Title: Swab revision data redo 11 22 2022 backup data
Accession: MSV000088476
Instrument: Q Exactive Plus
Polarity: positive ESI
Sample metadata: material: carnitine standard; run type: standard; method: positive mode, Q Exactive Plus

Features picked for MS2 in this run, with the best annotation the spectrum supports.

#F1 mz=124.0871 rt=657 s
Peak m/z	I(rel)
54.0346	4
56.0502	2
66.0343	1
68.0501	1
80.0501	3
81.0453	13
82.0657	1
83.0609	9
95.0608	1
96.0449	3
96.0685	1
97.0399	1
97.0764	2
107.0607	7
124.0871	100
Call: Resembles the [M+H]+ spectrum of 5-methylcytosine (Cc1cnc(=O)[nH]c1N, m/z 126.0662); the precursor differs by +CH2 -O. That gives C6H9N3 ([M+H]+). The scaffold is a hypothesis.
Peak formulas, by exact mass: 124.0871: precursor; 107.0607: C6H7N2+; 83.0609: C4H7N2+; 81.0453: C4H5N2+; 80.0501: C5H6N+; 66.0343: C4H4N+; 56.0502: C3H6N+; 54.0346: C3H4N+

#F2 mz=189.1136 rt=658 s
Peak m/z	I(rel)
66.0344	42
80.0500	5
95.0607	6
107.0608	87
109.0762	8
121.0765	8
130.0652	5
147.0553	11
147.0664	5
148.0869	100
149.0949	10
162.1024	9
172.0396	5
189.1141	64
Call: The ion is C10H13N4+.
Peak formulas, by exact mass: 189.1141: precursor; 162.1024: C9H12N3+; 148.0869: C8H10N3+; 147.0664: C7H7N4+; 130.0652: C9H8N+; 121.0765: C7H9N2+; 109.0762: C6H9N2+; 107.0608: C6H7N2+; 95.0607: C5H7N2+; 80.0500: C5H6N+; 66.0344: C4H4N+

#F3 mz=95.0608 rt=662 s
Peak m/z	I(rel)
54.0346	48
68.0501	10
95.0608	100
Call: The ion is C5H7N2+.
Peak formulas, by exact mass: 95.0608: precursor; 68.0501: C4H6N+; 54.0346: C3H4N+

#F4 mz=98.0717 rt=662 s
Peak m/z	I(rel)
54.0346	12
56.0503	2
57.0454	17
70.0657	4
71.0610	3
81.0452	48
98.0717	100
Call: The ion is C4H8N3+.
Peak formulas, by exact mass: 98.0717: precursor; 81.0452: C4H5N2+; 71.0610: C3H7N2+; 57.0454: C2H5N2+; 56.0503: C3H6N+; 54.0346: C3H4N+

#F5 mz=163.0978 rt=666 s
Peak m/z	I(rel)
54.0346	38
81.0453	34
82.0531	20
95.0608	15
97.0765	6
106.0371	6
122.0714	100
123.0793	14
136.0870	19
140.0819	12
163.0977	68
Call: The ion is C8H11N4+.
Peak formulas, by exact mass: 163.0977: precursor; 136.0870: C7H10N3+; 123.0793: C6H9N3+•; 122.0714: C6H8N3+; 97.0765: C5H9N2+; 95.0608: C5H7N2+; 81.0453: C4H5N2+; 54.0346: C3H4N+

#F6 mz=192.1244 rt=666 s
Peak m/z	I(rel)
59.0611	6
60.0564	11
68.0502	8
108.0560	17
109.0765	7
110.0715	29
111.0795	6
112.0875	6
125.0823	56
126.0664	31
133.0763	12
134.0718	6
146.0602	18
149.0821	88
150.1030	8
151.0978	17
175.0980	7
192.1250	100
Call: The ion is C9H14N5+.
Peak formulas, by exact mass: 192.1250: precursor; 175.0980: C9H11N4+; 151.0978: C7H11N4+; 150.1030: C8H12N3+; 149.0821: C7H9N4+; 134.0718: C7H8N3+; 133.0763: C8H9N2+; 125.0823: C5H9N4+; 112.0875: C5H10N3+; 110.0715: C5H8N3+; 109.0765: C6H9N2+; 108.0560: C5H6N3+; 68.0502: C4H6N+; 59.0611: C2H7N2+

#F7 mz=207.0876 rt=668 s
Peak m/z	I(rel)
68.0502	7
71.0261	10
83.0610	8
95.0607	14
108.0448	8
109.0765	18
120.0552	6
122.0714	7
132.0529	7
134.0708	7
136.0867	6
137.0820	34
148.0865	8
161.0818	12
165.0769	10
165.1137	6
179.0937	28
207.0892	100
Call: The ion is C9H11N4O2+.
Peak formulas, by exact mass: 207.0892: precursor; 179.0937: C8H11N4O+; 165.0769: C7H9N4O+; 161.0818: C8H9N4+; 148.0865: C8H10N3+; 137.0820: C6H9N4+; 136.0867: C7H10N3+; 134.0708: C7H8N3+; 122.0714: C6H8N3+; 120.0552: C6H6N3+; 109.0765: C6H9N2+; 108.0448: C6H6NO+; 95.0607: C5H7N2+; 83.0610: C4H7N2+; 68.0502: C4H6N+

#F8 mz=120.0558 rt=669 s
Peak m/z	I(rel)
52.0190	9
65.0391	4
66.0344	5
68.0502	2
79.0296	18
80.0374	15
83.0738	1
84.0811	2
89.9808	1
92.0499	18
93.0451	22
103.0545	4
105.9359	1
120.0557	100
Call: The ion is C6H6N3+.
Peak formulas, by exact mass: 120.0557: precursor; 93.0451: C5H5N2+; 80.0374: C4H4N2+•; 79.0296: C4H3N2+; 66.0344: C4H4N+; 65.0391: C5H5+; 52.0190: C3H2N+

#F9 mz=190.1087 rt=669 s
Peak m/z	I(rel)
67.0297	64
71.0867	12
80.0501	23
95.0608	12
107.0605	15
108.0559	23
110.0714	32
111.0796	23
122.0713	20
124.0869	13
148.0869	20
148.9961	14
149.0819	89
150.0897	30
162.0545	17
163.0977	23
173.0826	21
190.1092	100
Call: The ion is C9H12N5+. This ion alone may not settle the call.
Peak formulas, by exact mass: 190.1092: precursor; 173.0826: C9H9N4+; 163.0977: C8H11N4+; 150.0897: C7H10N4+•; 149.0819: C7H9N4+; 148.0869: C8H10N3+; 124.0869: C6H10N3+; 122.0713: C6H8N3+; 110.0714: C5H8N3+; 108.0559: C5H6N3+; 107.0605: C6H7N2+; 95.0608: C5H7N2+; 80.0501: C5H6N+; 67.0297: C3H3N2+

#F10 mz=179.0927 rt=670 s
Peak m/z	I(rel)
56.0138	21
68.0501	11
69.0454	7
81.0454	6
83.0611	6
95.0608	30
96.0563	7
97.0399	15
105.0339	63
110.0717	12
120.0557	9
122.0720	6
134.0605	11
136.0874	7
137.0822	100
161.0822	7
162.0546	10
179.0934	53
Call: The ion is C8H11N4O+.
Peak formulas, by exact mass: 179.0934: precursor; 161.0822: C8H9N4+; 137.0822: C6H9N4+; 136.0874: C7H10N3+; 122.0720: C6H8N3+; 120.0557: C6H6N3+; 110.0717: C5H8N3+; 97.0399: C4H5N2O+; 96.0563: C4H6N3+; 95.0608: C5H7N2+; 83.0611: C4H7N2+; 81.0454: C4H5N2+; 69.0454: C3H5N2+; 68.0501: C4H6N+; 56.0138: C2H2NO+

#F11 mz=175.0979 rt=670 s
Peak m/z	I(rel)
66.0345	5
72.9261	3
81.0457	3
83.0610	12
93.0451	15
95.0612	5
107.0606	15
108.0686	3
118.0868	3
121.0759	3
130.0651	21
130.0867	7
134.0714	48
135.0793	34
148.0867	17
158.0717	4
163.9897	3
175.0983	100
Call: The ion is C9H11N4+.
Peak formulas, by exact mass: 175.0983: precursor; 158.0717: C9H8N3+; 148.0867: C8H10N3+; 135.0793: C7H9N3+•; 134.0714: C7H8N3+; 121.0759: C7H9N2+; 107.0606: C6H7N2+; 95.0612: C5H7N2+; 93.0451: C5H5N2+; 83.0610: C4H7N2+; 81.0457: C4H5N2+; 66.0345: C4H4N+

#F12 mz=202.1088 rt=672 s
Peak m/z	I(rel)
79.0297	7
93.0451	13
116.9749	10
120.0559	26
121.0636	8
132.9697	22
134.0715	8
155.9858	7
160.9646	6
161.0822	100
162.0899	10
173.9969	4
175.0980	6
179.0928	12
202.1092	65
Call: The ion is C10H12N5+.
Peak formulas, by exact mass: 202.1092: precursor; 175.0980: C9H11N4+; 161.0822: C8H9N4+; 134.0715: C7H8N3+; 120.0559: C6H6N3+; 93.0451: C5H5N2+; 79.0297: C4H3N2+

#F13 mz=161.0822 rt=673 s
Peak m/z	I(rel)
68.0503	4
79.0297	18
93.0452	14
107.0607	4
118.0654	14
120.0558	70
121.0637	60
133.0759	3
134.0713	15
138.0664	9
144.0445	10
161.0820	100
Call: The ion is C8H9N4+. Co-elutes with F12, which gives this ion as a fragment: possibly formed in the source.
Peak formulas, by exact mass: 161.0820: precursor; 134.0713: C7H8N3+; 121.0637: C6H7N3+•; 120.0558: C6H6N3+; 107.0607: C6H7N2+; 93.0452: C5H5N2+; 79.0297: C4H3N2+; 68.0503: C4H6N+

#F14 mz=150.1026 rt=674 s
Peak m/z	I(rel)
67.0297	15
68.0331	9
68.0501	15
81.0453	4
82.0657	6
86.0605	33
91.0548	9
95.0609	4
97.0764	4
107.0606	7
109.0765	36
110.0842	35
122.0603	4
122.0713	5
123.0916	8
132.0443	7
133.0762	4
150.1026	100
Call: The ion is C8H12N3+.
Peak formulas, by exact mass: 150.1026: precursor; 133.0762: C8H9N2+; 123.0916: C7H11N2+; 122.0713: C6H8N3+; 109.0765: C6H9N2+; 107.0606: C6H7N2+; 97.0764: C5H9N2+; 95.0609: C5H7N2+; 91.0548: C7H7+; 82.0657: C5H8N+; 81.0453: C4H5N2+; 68.0501: C4H6N+; 67.0297: C3H3N2+

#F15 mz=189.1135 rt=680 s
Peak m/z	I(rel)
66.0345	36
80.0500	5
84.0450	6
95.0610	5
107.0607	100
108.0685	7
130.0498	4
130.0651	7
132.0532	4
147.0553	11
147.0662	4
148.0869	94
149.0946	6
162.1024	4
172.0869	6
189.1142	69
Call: The ion is C10H13N4+.
Peak formulas, by exact mass: 189.1142: precursor; 172.0869: C10H10N3+; 162.1024: C9H12N3+; 148.0869: C8H10N3+; 147.0662: C7H7N4+; 130.0651: C9H8N+; 107.0607: C6H7N2+; 95.0610: C5H7N2+; 80.0500: C5H6N+; 66.0345: C4H4N+

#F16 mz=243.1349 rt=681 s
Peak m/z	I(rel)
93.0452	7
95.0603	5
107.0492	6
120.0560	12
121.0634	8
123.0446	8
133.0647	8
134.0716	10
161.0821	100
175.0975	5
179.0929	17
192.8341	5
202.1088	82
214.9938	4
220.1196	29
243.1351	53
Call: The ion is C12H15N6+. This ion alone may not settle the call.
Peak formulas, by exact mass: 243.1351: precursor; 202.1088: C10H12N5+; 175.0975: C9H11N4+; 161.0821: C8H9N4+; 134.0716: C7H8N3+; 120.0560: C6H6N3+; 95.0603: C5H7N2+; 93.0452: C5H5N2+

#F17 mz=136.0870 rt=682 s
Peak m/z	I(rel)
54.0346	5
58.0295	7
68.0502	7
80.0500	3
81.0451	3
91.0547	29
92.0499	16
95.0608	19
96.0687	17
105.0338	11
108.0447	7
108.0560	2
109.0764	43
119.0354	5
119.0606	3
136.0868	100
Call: The ion is C7H10N3+.
Peak formulas, by exact mass: 136.0868: precursor; 119.0606: C7H7N2+; 109.0764: C6H9N2+; 108.0560: C5H6N3+; 95.0608: C5H7N2+; 92.0499: C6H6N+; 81.0451: C4H5N2+; 80.0500: C5H6N+; 68.0502: C4H6N+; 54.0346: C3H4N+

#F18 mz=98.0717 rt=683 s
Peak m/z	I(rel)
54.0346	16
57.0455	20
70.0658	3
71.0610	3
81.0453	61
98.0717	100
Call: The ion is C4H8N3+.
Peak formulas, by exact mass: 98.0717: precursor; 81.0453: C4H5N2+; 71.0610: C3H7N2+; 57.0455: C2H5N2+; 54.0346: C3H4N+

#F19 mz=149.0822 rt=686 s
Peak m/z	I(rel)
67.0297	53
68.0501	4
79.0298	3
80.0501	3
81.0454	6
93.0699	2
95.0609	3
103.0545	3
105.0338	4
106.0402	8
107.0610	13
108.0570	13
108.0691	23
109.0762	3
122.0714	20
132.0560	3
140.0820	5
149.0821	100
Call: The ion is C7H9N4+.
Peak formulas, by exact mass: 149.0821: precursor; 132.0560: C7H6N3+; 122.0714: C6H8N3+; 109.0762: C6H9N2+; 108.0691: C6H8N2+•; 107.0610: C6H7N2+; 106.0402: C5H4N3+; 95.0609: C5H7N2+; 81.0454: C4H5N2+; 80.0501: C5H6N+; 79.0298: C4H3N2+; 68.0501: C4H6N+; 67.0297: C3H3N2+

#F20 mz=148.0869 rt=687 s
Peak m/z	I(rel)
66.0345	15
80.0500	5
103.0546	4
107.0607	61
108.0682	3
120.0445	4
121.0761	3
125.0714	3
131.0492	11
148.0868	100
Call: The ion is C8H10N3+.
Peak formulas, by exact mass: 148.0868: precursor; 121.0761: C7H9N2+; 107.0607: C6H7N2+; 80.0500: C5H6N+; 66.0345: C4H4N+

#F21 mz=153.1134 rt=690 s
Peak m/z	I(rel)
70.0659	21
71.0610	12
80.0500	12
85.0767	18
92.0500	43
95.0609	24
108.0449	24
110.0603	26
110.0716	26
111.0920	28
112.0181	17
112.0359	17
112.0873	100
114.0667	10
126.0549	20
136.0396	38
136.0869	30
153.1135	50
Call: The ion is C7H13N4+.
Peak formulas, by exact mass: 153.1135: precursor; 136.0869: C7H10N3+; 112.0873: C5H10N3+; 111.0920: C6H11N2+; 110.0716: C5H8N3+; 95.0609: C5H7N2+; 92.0500: C6H6N+; 85.0767: C4H9N2+; 80.0500: C5H6N+; 71.0610: C3H7N2+; 70.0659: C4H8N+

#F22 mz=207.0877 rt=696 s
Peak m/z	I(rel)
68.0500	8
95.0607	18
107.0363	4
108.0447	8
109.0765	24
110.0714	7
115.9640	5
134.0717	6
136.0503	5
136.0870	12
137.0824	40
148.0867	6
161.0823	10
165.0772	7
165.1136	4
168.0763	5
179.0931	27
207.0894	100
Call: The ion is C9H11N4O2+.
Peak formulas, by exact mass: 207.0894: precursor; 179.0931: C8H11N4O+; 168.0763: C7H10N3O2+; 165.0772: C7H9N4O+; 161.0823: C8H9N4+; 148.0867: C8H10N3+; 137.0824: C6H9N4+; 136.0870: C7H10N3+; 136.0503: C6H6N3O+; 134.0717: C7H8N3+; 110.0714: C5H8N3+; 109.0765: C6H9N2+; 108.0447: C6H6NO+; 107.0363: C4H3N4+; 95.0607: C5H7N2+; 68.0500: C4H6N+

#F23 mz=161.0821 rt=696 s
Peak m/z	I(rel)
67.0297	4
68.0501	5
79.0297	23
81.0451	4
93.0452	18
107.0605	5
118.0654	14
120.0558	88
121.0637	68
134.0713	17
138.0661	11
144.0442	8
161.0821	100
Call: The ion is C8H9N4+.
Peak formulas, by exact mass: 161.0821: precursor; 134.0713: C7H8N3+; 121.0637: C6H7N3+•; 120.0558: C6H6N3+; 107.0605: C6H7N2+; 93.0452: C5H5N2+; 81.0451: C4H5N2+; 79.0297: C4H3N2+; 68.0501: C4H6N+; 67.0297: C3H3N2+

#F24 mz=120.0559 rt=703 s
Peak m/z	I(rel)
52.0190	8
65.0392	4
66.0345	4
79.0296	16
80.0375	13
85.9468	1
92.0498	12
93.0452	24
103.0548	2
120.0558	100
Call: The ion is C6H6N3+.
Peak formulas, by exact mass: 120.0558: precursor; 93.0452: C5H5N2+; 80.0375: C4H4N2+•; 79.0296: C4H3N2+; 66.0345: C4H4N+; 65.0392: C5H5+; 52.0190: C3H2N+

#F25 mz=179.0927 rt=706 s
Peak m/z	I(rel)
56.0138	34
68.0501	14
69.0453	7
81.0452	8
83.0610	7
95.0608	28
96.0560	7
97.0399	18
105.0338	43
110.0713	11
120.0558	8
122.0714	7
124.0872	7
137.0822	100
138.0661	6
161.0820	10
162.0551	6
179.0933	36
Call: The ion is C8H11N4O+.
Peak formulas, by exact mass: 179.0933: precursor; 161.0820: C8H9N4+; 138.0661: C6H8N3O+; 137.0822: C6H9N4+; 124.0872: C6H10N3+; 122.0714: C6H8N3+; 120.0558: C6H6N3+; 110.0713: C5H8N3+; 97.0399: C4H5N2O+; 96.0560: C4H6N3+; 95.0608: C5H7N2+; 83.0610: C4H7N2+; 81.0452: C4H5N2+; 69.0453: C3H5N2+; 68.0501: C4H6N+; 56.0138: C2H2NO+

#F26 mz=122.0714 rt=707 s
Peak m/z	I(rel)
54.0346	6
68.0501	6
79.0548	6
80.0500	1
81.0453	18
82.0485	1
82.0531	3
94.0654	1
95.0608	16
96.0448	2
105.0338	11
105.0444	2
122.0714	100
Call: The ion is C6H8N3+.
Peak formulas, by exact mass: 122.0714: precursor; 105.0444: C6H5N2+; 95.0608: C5H7N2+; 81.0453: C4H5N2+; 80.0500: C5H6N+; 68.0501: C4H6N+; 54.0346: C3H4N+

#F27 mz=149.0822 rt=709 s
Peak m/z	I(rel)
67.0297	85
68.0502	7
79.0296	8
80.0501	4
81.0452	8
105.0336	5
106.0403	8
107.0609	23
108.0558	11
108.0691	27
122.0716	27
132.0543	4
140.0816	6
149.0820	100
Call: The ion is C7H9N4+.
Peak formulas, by exact mass: 149.0820: precursor; 122.0716: C6H8N3+; 108.0691: C6H8N2+•; 108.0558: C5H6N3+; 107.0609: C6H7N2+; 106.0403: C5H4N3+; 81.0452: C4H5N2+; 80.0501: C5H6N+; 79.0296: C4H3N2+; 68.0502: C4H6N+; 67.0297: C3H3N2+

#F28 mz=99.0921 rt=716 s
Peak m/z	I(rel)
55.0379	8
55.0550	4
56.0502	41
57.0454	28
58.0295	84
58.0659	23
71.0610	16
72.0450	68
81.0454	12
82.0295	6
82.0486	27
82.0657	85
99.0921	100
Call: The ion is C5H11N2+.
Peak formulas, by exact mass: 99.0921: precursor; 82.0657: C5H8N+; 71.0610: C3H7N2+; 58.0659: C3H8N+; 57.0454: C2H5N2+; 56.0502: C3H6N+; 55.0550: C4H7+

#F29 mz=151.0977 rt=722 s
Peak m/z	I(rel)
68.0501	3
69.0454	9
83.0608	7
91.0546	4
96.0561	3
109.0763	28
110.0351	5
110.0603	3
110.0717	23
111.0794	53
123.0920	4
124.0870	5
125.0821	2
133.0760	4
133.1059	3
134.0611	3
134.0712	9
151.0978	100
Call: The ion is C7H11N4+.
Peak formulas, by exact mass: 151.0978: precursor; 134.0712: C7H8N3+; 125.0821: C5H9N4+; 124.0870: C6H10N3+; 110.0717: C5H8N3+; 109.0763: C6H9N2+; 96.0561: C4H6N3+; 83.0608: C4H7N2+; 69.0454: C3H5N2+; 68.0501: C4H6N+
